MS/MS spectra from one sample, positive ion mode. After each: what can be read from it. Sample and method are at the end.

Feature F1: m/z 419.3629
'401.3526': 1000 (C26H45N2O+ (loss of H2O)) / '402.3598': 212 (C26H46N2O+•) / '384.3280': 104 / '86.0948': 99 / '84.0792': 89 / '122.0592': 83 (C7H8NO+) / '403.3612': 75 / '108.0431': 73 (C6H6NO+) / '419.3633': 70 (precursor) / '82.0655': 67 (C5H8N+) / '84.0455': 55 / '356.3364': 52 / '107.0839': 41 / '145.1003': 41 (C11H13+) / '417.2706': 36 / '150.0907': 35 / '98.0595': 33 / '328.2541': 32
Result: The ion is C26H47N2O2+. Retention time: 4.8 min.

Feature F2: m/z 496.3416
'496.3429': 1000 (precursor) / '184.0729': 578 (C5H15NO4P+) / '104.1069': 510 (C5H14NO+) / '124.9987': 317 (C2H6O4P+) / '86.0942': 226 / '478.3278': 107 (C24H49NO6P+ (loss of H2O)) / '440.3274': 97 / '313.2758': 87 (C22H35N+•) / '185.0767': 67 / '83.0858': 63 (C6H11+) / '135.1200': 63 / '266.0921': 62 / '205.1229': 56 / '258.1089': 56 (C8H21NO6P+) / '203.0982': 53 / '98.0607': 49 / '163.0225': 48 / '178.0996': 47
Result: lysophosphatidylcholine; LPC 16:0; C24H50NO7P; [M+H]+. The spectrum gives chain length, not branching or attachment site. Retention time: 4.8 min.

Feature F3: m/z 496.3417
'496.3376': 1000 (precursor) / '184.0739': 871 (C12H10NO+) / '104.1065': 555 (C5H14NO+) / '165.0852': 211 / '86.0959': 204 (C5H12N+) / '124.9975': 113 / '478.3339': 96 / '81.0686': 91 (C6H9+) / '119.0868': 80 / '185.0789': 72 / '189.0882': 59 / '121.1028': 56 / '274.1909': 56 / '201.0913': 53 / '257.2472': 53 (C16H33O2+) / '479.3252': 48 / '105.0704': 46 / '91.0367': 41
Result: Fragments are those of a lysophosphatidylcholine. Mass fits LPC 16:0, C24H50NO7P, as [M+H]+. Retention time: 4.8 min.

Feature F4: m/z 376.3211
'376.3208': 1000 (precursor) / '149.0588': 158 (C9H9O2+) / '151.0751': 90 (C9H11O2+) / '163.0744': 82 (C10H11O2+) / '359.2955': 81 / '131.0490': 38 (C9H7O+) / '177.0899': 38 (C11H13O2+ (loss of C13H29N)) / '137.0561': 31 / '145.0639': 31 (C10H9O+) / '360.2943': 27 / '103.0516': 16 / '117.0689': 14 (C9H9+) / '159.0801': 13 (C11H11O+) / '91.0518': 12 / '131.0844': 12 (C10H11+) / '191.1037': 11 / '374.3236': 10 / '144.0556': 10
Result: The ion is C24H42NO2+. Class: Carboxylic acids and derivatives. Retention time: 4.9 min.

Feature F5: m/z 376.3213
'376.3214': 1000 (precursor) / '149.0593': 256 (C9H9O2+) / '151.0743': 159 (C9H11O2+) / '163.0730': 139 / '359.2941': 130 (C24H39O2+ (loss of NH3)) / '131.0489': 89 (C9H7O+) / '145.0642': 62 (C10H9O+) / '137.0591': 51 (C8H9O2+) / '159.0792': 37 (C11H11O+) / '177.0912': 33 (C11H13O2+ (loss of C13H29N)) / '115.0528': 26 (C9H7+) / '123.0435': 22 (C7H7O2+) / '117.0710': 21 / '360.2999': 21 / '146.0677': 16 / '103.0546': 16 (C8H7+) / '131.0860': 15 / '191.1047': 14 (C12H15O2+ (loss of C12H27N))
Result: The ion is C24H42NO2+. Class: Carboxylic acids and derivatives. Retention time: 4.9 min.

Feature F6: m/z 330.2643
'312.2531': 1000 (C18H34NO3+ (loss of H2O)) / '76.0383': 789 (C2H6NO2+) / '237.2211': 270 (C16H29O+ (loss of C2H7NO3)) / '330.2606': 207 (precursor) / '219.2092': 196 (C16H27+ (loss of C2H9NO4)) / '313.2603': 177 / '121.0997': 130 (C9H13+) / '238.2259': 100 / '83.0839': 90 / '97.1009': 81 (C7H13+) / '266.2470': 70 (C17H32NO+ (loss of CH2O2 + H2O)) / '220.2103': 54 / '81.0690': 53 (C6H9+) / '149.1322': 50 (C11H17+ (loss of C7H19NO4)) / '294.2441': 47 / '77.0426': 46 / '111.1142': 46 / '123.1138': 46
Result: Level 2: 3-hydroxyhexadecanoyl glycine | C18H35NO4 | [M+H]+ | CCCCCCCCCCCCCC(O)CC(=O)NCC(=O)O Branching and double-bond position are not determined by this spectrum. Belongs to Organic acids and derivatives / Carboxylic acids and derivatives. Retention time: 5.0 min.

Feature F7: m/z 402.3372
'402.3370': 1000 (precursor) / '149.0594': 284 (C9H9O2+) / '163.0760': 128 / '137.0594': 111 (C8H9O2+) / '131.0479': 99 (C9H7O+) / '161.0597': 65 (C10H9O2+) / '177.0932': 64 / '385.3061': 60 / '145.0651': 57 / '117.0703': 51 (C9H9+) / '151.0739': 45 (C9H11O2+) / '159.0779': 44 / '123.0436': 41 (C7H7O2+) / '115.0546': 39 (C9H7+) / '175.0755': 36 (C11H11O2+) / '143.0846': 35 (C11H11+) / '171.0797': 34 (C12H11O+) / '150.0607': 33
Result: The ion is C26H44NO2+. Retention time: 5.1 min.

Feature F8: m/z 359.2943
'359.2937': 1000 (precursor) / '341.2834': 176 (C24H37O+ (loss of H2O)) / '323.2726': 139 (C24H35+ (loss of 2 H2O)) / '195.1373': 131 (C12H19O2+ (loss of C12H20)) / '149.1323': 121 (C11H17+) / '263.1987': 115 (C17H27O2+ (loss of C7H12)) / '109.1008': 113 (C8H13+) / '107.0849': 111 (C8H11+) / '95.0853': 108 (C7H11+) / '163.1478': 107 (C12H19+ (loss of C12H20O2)) / '135.1158': 99 (C10H15+) / '249.1846': 90 (C16H25O2+ (loss of C8H14)) / '217.1931': 77 (C16H25+ (loss of C8H14O2)) / '235.1733': 72 / '177.1643': 69 / '245.2295': 67 / '181.1214': 65 (C11H17O2+ (loss of C13H22)) / '231.2118': 65
Result: The ion is C24H39O2+. Class: Steroids and steroid derivatives. Retention time: 5.1 min.

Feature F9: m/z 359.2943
'359.2933': 1000 (precursor) / '95.0847': 235 (C7H11+) / '195.1376': 223 (C12H19O2+ (loss of C12H20)) / '135.1159': 219 (C10H15+) / '149.1317': 195 (C11H17+) / '341.2838': 187 (C24H37O+ (loss of H2O)) / '263.1992': 161 (C17H27O2+ (loss of C7H12)) / '163.1480': 157 (C12H19+ (loss of C12H20O2)) / '209.1538': 156 (C13H21O2+ (loss of C11H18)) / '107.0838': 143 / '177.1633': 139 (C13H21+ (loss of C11H18O2)) / '109.1004': 129 (C8H13+) / '121.1009': 118 (C9H13+) / '81.0694': 104 (C6H9+) / '249.1832': 97 (C16H25O2+ (loss of C8H14)) / '223.1681': 96 (C14H23O2+ (loss of C10H16)) / '323.2713': 93 (C24H35+ (loss of 2 H2O)) / '203.1796': 70 (C15H23+ (loss of C9H16O2))
Result: The ion is C24H39O2+. Class: Steroids and steroid derivatives. Retention time: 5.1 min.

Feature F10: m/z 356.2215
'356.2214': 1000 (precursor) / '135.0430': 938 (C8H7O2+) / '255.1351': 542 / '234.1861': 306 / '135.1150': 299 / '131.0491': 204 (C9H7O+) / '149.1310': 195 (C11H17+) / '209.1523': 187 (C13H21O2+ (loss of C9H9NO)) / '121.1014': 186 (C9H13+) / '195.1346': 180 / '109.1007': 175 (C8H13+) / '341.2873': 166 / '323.2740': 164 / '163.1484': 162 (C12H19+ (loss of C10H11NO3)) / '133.0999': 154 (C10H13+) / '191.1800': 148 / '95.0848': 143 (C7H11+) / '249.1852': 135
Result: The ion is C22H30NO3+. Retention time: 5.2 min.

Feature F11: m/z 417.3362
'399.3256': 1000 (C27H43O2+ (loss of H2O)) / '81.0689': 244 (C6H9+) / '121.1022': 207 / '400.3330': 165 (C27H44O2+•) / '91.0540': 163 (C7H7+) / '415.3184': 161 / '317.2502': 154 / '189.1629': 150 (C14H21+) / '325.2493': 150 / '147.1141': 137 / '145.1017': 126 / '243.2147': 124 / '149.1373': 122 / '133.0828': 109 / '133.1022': 109 / '161.1276': 109 / '97.0988': 107 / '109.0963': 104
Result: The ion is C27H45O3+. Class: Steroids and steroid derivatives. Retention time: 5.3 min.
Ranked candidates for C27H44O3 [M+H]+: Secalciferol, C=C1CCC(O)CC1=CC=C1CCCC2(C)C1CCC2C(C)CCC(O)C(C)(C)O (30%) | 3-hydroxy-5-cholestenoic acid, CC(CCCC(C)C1CCC2C3CC=C4CC(O)CCC4(C)C3CCC12C)C(=O)O (16%) | C=C(C)C(CCC(C)C1CCC2C3CC=C4CC(O)CCC4(C)C3CCC12C)OO (3%) | none of these (51%)

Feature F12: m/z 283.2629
'247.2420': 1000 (C18H31+ (loss of 2 H2O)) / '265.2521': 744 (C18H33O+ (loss of H2O)) / '83.0845': 545 (C6H11+) / '139.1103': 451 (C9H15O+ (loss of C9H20O)) / '97.1000': 422 (C7H13+ (loss of C11H22O2)) / '95.0845': 409 (C7H11+ (loss of C11H24O2)) / '85.1002': 364 (C6H13+ (loss of C12H22O2)) / '135.1157': 356 (C10H15+ (loss of C8H20O2)) / '163.1468': 340 / '149.1321': 316 (C11H17+ (loss of C7H18O2)) / '81.0697': 300 (C6H9+) / '181.1582': 297 (C12H21O+ (loss of C6H14O)) / '121.0991': 296 / '177.1634': 294 / '97.0637': 284 (C6H9O+ (loss of C12H26O)) / '167.1429': 282 (C11H19O+ (loss of C7H16O)) / '153.1269': 282 (C10H17O+ (loss of C8H18O)) / '191.1784': 269
Result: The ion is C18H35O2+. Retention time: 5.5 min.

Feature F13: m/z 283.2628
'247.2418': 1000 (C18H31+ (loss of 2 H2O)) / '265.2523': 843 (C18H33O+ (loss of H2O)) / '163.1475': 311 / '135.1157': 273 (C10H15+ (loss of C8H20O2)) / '177.1628': 255 / '167.1416': 233 (C11H19O+ (loss of C7H16O)) / '153.1264': 222 (C10H17O+ (loss of C8H18O)) / '181.1590': 217 / '149.1317': 217 (C11H17+ (loss of C7H18O2)) / '85.0999': 212 (C6H13+ (loss of C12H22O2)) / '83.0846': 202 (C6H11+) / '191.1788': 202 / '97.0999': 194 (C7H13+ (loss of C11H22O2)) / '95.0847': 192 (C7H11+ (loss of C11H24O2)) / '195.1735': 182 (C13H23O+ (loss of C5H12O)) / '121.1003': 179 (C9H13+ (loss of C9H22O2)) / '139.1107': 178 (C9H15O+ (loss of C9H20O)) / '266.2551': 175
Result: The ion is C18H35O2+. Retention time: 5.5 min.

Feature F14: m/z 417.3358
'137.0595': 1000 (C8H9O2+) / '417.3360': 955 (precursor) / '207.1014': 523 (C12H15O3+) / '177.0902': 184 (C11H13O2+) / '163.0768': 177 / '297.2779': 168 (C19H37O2+ (loss of C8H8O)) / '399.3229': 121 (C27H43O2+ (loss of H2O)) / '111.1148': 119 / '95.0838': 108 / '217.1215': 103 (C14H17O2+) / '203.1059': 100 (C13H15O2+) / '235.1266': 98 / '298.2787': 87 / '123.1162': 82 (C9H15+) / '151.0750': 81 (C9H11O2+) / '138.0595': 77 / '191.1043': 75 / '208.1057': 75
Result: The ion is C27H45O3+. Retention time: 5.5 min.
Ranked candidates for C27H46O4 [M+H-H2O]+: [16]-Gingerol, CCCCCCCCCCCCCCCC(O)CC(=O)CCc1ccc(O)c(OC)c1 (15%) | none of these (85%)

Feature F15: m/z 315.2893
'261.2570': 1000 (C19H33+ (loss of 3 H2O)) / '297.2785': 653 (C19H37O2+ (loss of H2O)) / '81.0682': 470 / '95.0845': 463 (C7H11+) / '109.0999': 437 (C8H13+) / '279.2647': 415 / '121.1006': 339 (C9H13+ (loss of C10H26O3)) / '135.1163': 328 (C10H15+ (loss of C9H24O3)) / '97.1011': 233 (C7H13+) / '179.1791': 174 / '298.2810': 169 / '262.2625': 163 / '107.0844': 144 (C8H11+) / '83.0853': 139 (C6H11+) / '111.1157': 133 (C8H15+) / '280.2700': 118 / '137.1315': 117 (C10H17+ (loss of C9H22O3)) / '219.2082': 107
Result: Likely formula C19H38O3 ([M+H]+, ion C19H39O3+). Retention time: 5.6 min.

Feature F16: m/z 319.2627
'113.0586': 1000 (C6H9O2+) / '319.2632': 630 (precursor) / '223.1697': 256 / '87.0439': 235 (C4H7O2+) / '95.0482': 211 (C6H7O+) / '245.2260': 163 (C18H29+ (loss of C3H6O2)) / '301.2502': 140 (C21H33O+ (loss of H2O)) / '95.0848': 135 (C7H11+) / '81.0691': 115 (C6H9+) / '139.0755': 113 (C8H11O2+ (loss of C13H24)) / '135.1158': 110 (C10H15+ (loss of C11H20O2)) / '161.1312': 109 (C12H17+ (loss of C9H18O2)) / '109.1019': 103 / '121.1008': 99 (C9H13+ (loss of C12H22O2)) / '183.1383': 94 / '93.0674': 85 / '219.2127': 78 / '159.1174': 75
Result: The ion is C21H35O2+. Retention time: 5.6 min.

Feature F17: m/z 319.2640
'113.0594': 1000 (C6H9O2+) / '319.2636': 850 (precursor) / '87.0428': 261 (C4H7O2+) / '301.2529': 231 / '245.2282': 204 / '223.1689': 182 (C14H23O2+ (loss of C7H12)) / '95.0486': 135 (C6H7O+) / '283.2430': 114 / '173.1318': 112 (C13H17+ (loss of C8H18O2)) / '183.1376': 102 (C11H19O2+ (loss of C10H16)) / '187.1470': 99 (C14H19+ (loss of C7H16O2)) / '219.2135': 99 / '93.0703': 98 (C7H9+) / '159.1186': 93 / '121.0995': 91 / '175.1469': 84 (C13H19+ (loss of C8H16O2)) / '224.1773': 79 / '81.0689': 75 (C6H9+)
Result: The ion is C21H35O2+. Retention time: 5.6 min.

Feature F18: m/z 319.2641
'113.0599': 1000 (C6H9O2+) / '319.2650': 344 (precursor) / '87.0423': 234 / '95.0491': 217 (C6H7O+) / '223.1707': 172 / '93.0701': 151 (C7H9+) / '163.1481': 140 (C12H19+ (loss of C9H16O2)) / '149.1281': 126 / '133.1005': 115 (C10H13+ (loss of C11H22O2)) / '107.0853': 113 (C8H11+) / '161.1301': 112 / '177.1635': 90 (C13H21+ (loss of C8H14O2)) / '301.2544': 90 / '81.0675': 89 / '121.0989': 87 / '245.2265': 84 (C18H29+ (loss of C3H6O2)) / '95.0846': 83 (C7H11+) / '189.1635': 80 (C14H21+ (loss of C7H14O2))
Result: The ion is C21H35O2+. Retention time: 5.7 min.

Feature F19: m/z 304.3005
'304.2979': 1000 (precursor) / '80.0487': 203 (C5H6N+) / '256.2593': 29 / '123.0757': 27 / '238.2473': 23 / '97.0762': 19 / '137.1297': 19 / '257.2660': 19 / '229.1607': 16 / '83.0856': 15 (C6H11+) / '139.1345': 12 / '81.0303': 10
Result: The ion is C21H38N+. Class: Pyridines and derivatives. Retention time: 5.7 min.

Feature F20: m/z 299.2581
'299.2578': 1000 (precursor) / '253.2523': 624 (C17H33O+ (loss of CH2O2)) / '141.1263': 593 (C9H17O+ (loss of C9H18O2)) / '263.2361': 341 (C18H31O+ (loss of 2 H2O)) / '245.2263': 270 (C18H29+ (loss of 3 H2O)) / '281.2478': 270 / '97.1006': 215 (C7H13+) / '123.1156': 151 (C9H15+ (loss of C9H20O3)) / '111.1156': 138 (C8H15+ (loss of C10H20O3)) / '235.2407': 125 (C17H31+ (loss of CH2O2 + H2O)) / '83.0835': 125 / '254.2549': 114 / '109.1009': 93 (C8H13+ (loss of C10H22O3)) / '165.1272': 92 / '81.0692': 91 (C6H9+) / '95.0839': 87 / '142.1284': 80 / '193.1577': 79
Result: The ion is C18H35O3+. Retention time: 5.7 min.

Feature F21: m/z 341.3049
'323.2946': 1000 (C21H39O2+ (loss of H2O)) / '287.2736': 593 (C21H35+ (loss of 3 H2O)) / '305.2831': 497 (C21H37O+ (loss of 2 H2O)) / '95.0845': 301 (C7H11+) / '324.2982': 266 / '81.0686': 214 (C6H9+) / '135.1154': 205 (C10H15+) / '121.1002': 189 (C9H13+) / '109.1000': 189 (C8H13+) / '161.1324': 150 (C12H17+ (loss of C9H24O3)) / '123.1164': 149 (C9H15+) / '288.2775': 146 / '93.0685': 141 (C7H9+) / '175.1482': 122 (C13H19+ (loss of C8H22O3)) / '306.2869': 117 / '97.1005': 99 (C7H13+) / '133.1010': 95 (C10H13+) / '87.0428': 94 (C4H7O2+)
Result: Likely formula C21H40O3 ([M+H]+, ion C21H41O3+). Retention time: 5.7 min.
Ranked candidates for C21H40O3 [M+H]+: henicosa-12,15-diene-1,2,4-triol, CCCCCC=CCC=CCCCCCCCC(O)CC(O)CO (27%) | henicosa-12,15-diene-1,2,3-triol, CCCCCC=CCC=CCCCCCCCCC(O)C(O)CO (5%) | none of these (68%)

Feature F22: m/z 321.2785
'321.2789': 1000 (precursor) / '95.0844': 121 (C7H11+) / '81.0690': 107 (C6H9+) / '113.0588': 82 (C6H9O2+) / '87.0429': 76 (C4H7O2+) / '109.1001': 64 (C8H13+) / '121.1003': 60 (C9H13+) / '93.0686': 53 (C7H9+) / '303.2682': 51 (C21H35O+ (loss of H2O)) / '135.1162': 47 (C10H15+ (loss of C11H22O2)) / '107.0848': 40 (C8H11+) / '79.0534': 38 (C6H7+) / '83.0844': 35 (C6H11+) / '133.1002': 34 (C10H13+ (loss of C11H24O2)) / '123.1164': 34 (C9H15+ (loss of C12H22O2)) / '81.0321': 33 (C5H5O+) / '91.0534': 32 (C7H7+) / '119.0847': 29 (C9H11+)
Result: The ion is C21H37O2+. Retention time: 5.9 min.

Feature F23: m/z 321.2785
'321.2785': 1000 (precursor) / '81.0687': 134 (C6H9+) / '95.0843': 116 (C7H11+) / '87.0429': 79 (C4H7O2+) / '113.0590': 78 (C6H9O2+) / '109.1006': 68 (C8H13+) / '303.2677': 57 (C21H35O+ (loss of H2O)) / '121.1006': 53 (C9H13+) / '135.1154': 52 (C10H15+ (loss of C11H22O2)) / '83.0846': 51 (C6H11+) / '93.0691': 50 (C7H9+) / '123.1167': 41 (C9H15+ (loss of C12H22O2)) / '133.0999': 41 (C10H13+ (loss of C11H24O2)) / '79.0530': 39 (C6H7+) / '107.0843': 37 (C8H11+) / '91.0533': 35 (C7H7+) / '81.0318': 35 / '119.0851': 29 (C9H11+)
Result: The ion is C21H37O2+. Retention time: 5.9 min.

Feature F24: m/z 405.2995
'151.0745': 1000 (C9H11O2+) / '387.2843': 100 / '123.0782': 90 / '198.1279': 66 / '133.0889': 58 / '83.0828': 56 / '163.0638': 56 / '95.0449': 54 / '171.1189': 50 / '163.0923': 48 / '111.1175': 46 / '385.3094': 46 / '158.0600': 44 / '236.1379': 44 / '367.2155': 42 / '288.9228': 40 / '191.1057': 36 / '390.2874': 36
Result: The ion is C25H41O4+. Retention time: 6.0 min.
Ranked candidates for C25H40O4 [M+H]+: 11'-Carboxy-gamma-chromanol, Cc1c(O)cc2c(c1C)OC(C)(CCCC(C)CCCC(C)CCC(=O)O)CC2 (13%) | none of these (87%)

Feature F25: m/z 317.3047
'95.0847': 1000 (C7H11+) / '81.0689': 877 (C6H9+) / '109.1016': 453 (C8H13+) / '83.0846': 340 (C6H11+) / '137.1327': 274 (C10H17+ (loss of C9H24O3)) / '97.0989': 222 / '111.1092': 198 / '149.0602': 151 / '79.0529': 146 (C6H7+) / '217.1960': 132 / '85.0967': 127 / '96.0880': 127 / '85.0635': 118 (C5H9O+) / '221.0524': 118 / '109.0666': 113 / '123.1114': 109 / '193.1924': 109 / '84.0856': 99
Result: The ion is C19H41O3+. Another ion of the same compound would help confirm this. Retention time: 6.1 min.

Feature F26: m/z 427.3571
'165.0894': 1000 (C10H13O2+) / '427.3552': 267 (precursor) / '205.1203': 191 (C13H17O2+) / '177.0899': 176 (C11H13O2+) / '83.0857': 105 (C6H11+) / '191.1033': 98 / '166.0923': 85 / '81.0687': 83 (C6H9+) / '135.0807': 80 (C9H11O+) / '203.1019': 76 / '111.1171': 70 (C8H15+) / '149.0948': 67 (C10H13O+) / '137.0946': 63 (C9H13O+) / '145.1007': 62 (C11H13+) / '123.1159': 59 (C9H15+) / '163.1113': 50 (C11H15O+) / '233.1497': 50 / '301.2156': 48 (C20H29O2+ (loss of C9H18))
Result: The ion is C29H47O2+. Class: Prenol lipids. Retention time: 6.7 min.

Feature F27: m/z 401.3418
'137.0590': 1000 (C8H9O2+) / '177.0904': 242 (C11H13O2+) / '191.1062': 113 (C12H15O2+) / '163.0736': 96 / '401.3387': 76 (precursor) / '138.0627': 63 / '193.1217': 40 (C12H17O2+) / '192.1094': 37 / '85.0984': 35 / '111.1158': 33 / '151.0783': 33 / '97.1004': 27 / '179.1014': 24 / '178.0900': 24 / '205.1217': 24 / '275.1978': 21 / '125.0199': 20 / '109.0976': 18
Result: The ion is C27H45O2+. Class: Prenol lipids. Retention time: 6.9 min.
Ranked candidates for C27H44O2 [M+H]+: CC(=CCCC1(C)CCc2cc(O)cc(C)c2O1)CCCC(C)CCCC(C)C (30%) | none of these (70%)

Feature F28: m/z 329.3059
'265.2524': 1000 (C18H33O+ (loss of C2H8O2)) / '247.2423': 837 (C18H31+ (loss of C2H10O3)) / '311.2960': 488 / '97.0996': 406 / '111.1158': 364 (C8H15+) / '83.0846': 325 (C6H11+) / '121.1022': 305 / '149.1322': 299 (C11H17+ (loss of C9H24O3)) / '135.1169': 263 (C10H15+ (loss of C10H26O3)) / '107.0852': 247 (C8H11+) / '81.0690': 242 (C6H9+) / '248.2455': 222 / '177.1637': 220 (C13H21+ (loss of C7H20O3)) / '266.2572': 189 / '109.1008': 189 (C8H13+) / '95.0852': 171 (C7H11+) / '163.1473': 162 (C12H19+ (loss of C8H22O3)) / '111.0796': 160 (C7H11O+)
Result: Likely formula C20H40O3 ([M+H]+, ion C20H41O3+). Class: Fatty Acyls. Retention time: 6.9 min.
Ranked candidates for C20H40O3 [M+H]+: ethyl 12-hydroxyoctadecanoate, CCCCCCC(O)CCCCCCCCCCC(=O)OCC (9%) | ethyl 10-hydroxyoctadecanoate, CCCCCCCCC(O)CCCCCCCCC(=O)OCC (7%) | ethyl 9-hydroxyoctadecanoate, CCCCCCCCCC(O)CCCCCCCC(=O)OCC (6%) | none of these (78%)

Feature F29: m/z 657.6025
'311.2943': 1000 (C20H39O2+) / '312.2974': 191 / '265.2523': 164 (C18H33O+) / '247.2415': 131 (C18H31+) / '135.1156': 72 (C10H15+) / '121.1000': 66 (C9H13+) / '97.1001': 58 (C7H13+) / '83.0845': 56 (C6H11+) / '149.1317': 54 (C11H17+) / '95.0845': 43 (C7H11+) / '111.1157': 41 (C8H15+) / '163.1469': 39 / '81.0690': 35 / '266.2559': 33 / '97.0641': 29 / '109.0996': 29 / '177.1636': 28 / '139.1108': 25
Result: The ion is C40H81O6+. Class: Fatty Acyls. Retention time: 6.9 min.

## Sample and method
Sample origin: Homo sapiens
MS platform: maXis
Study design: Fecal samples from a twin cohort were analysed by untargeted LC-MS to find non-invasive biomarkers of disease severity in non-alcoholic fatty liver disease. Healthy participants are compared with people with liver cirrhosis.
Material: feces
Extract: methanol-water (1:1)
Clinical group: liver cirrhosis
Method: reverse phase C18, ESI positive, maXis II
Project: twin study
Repository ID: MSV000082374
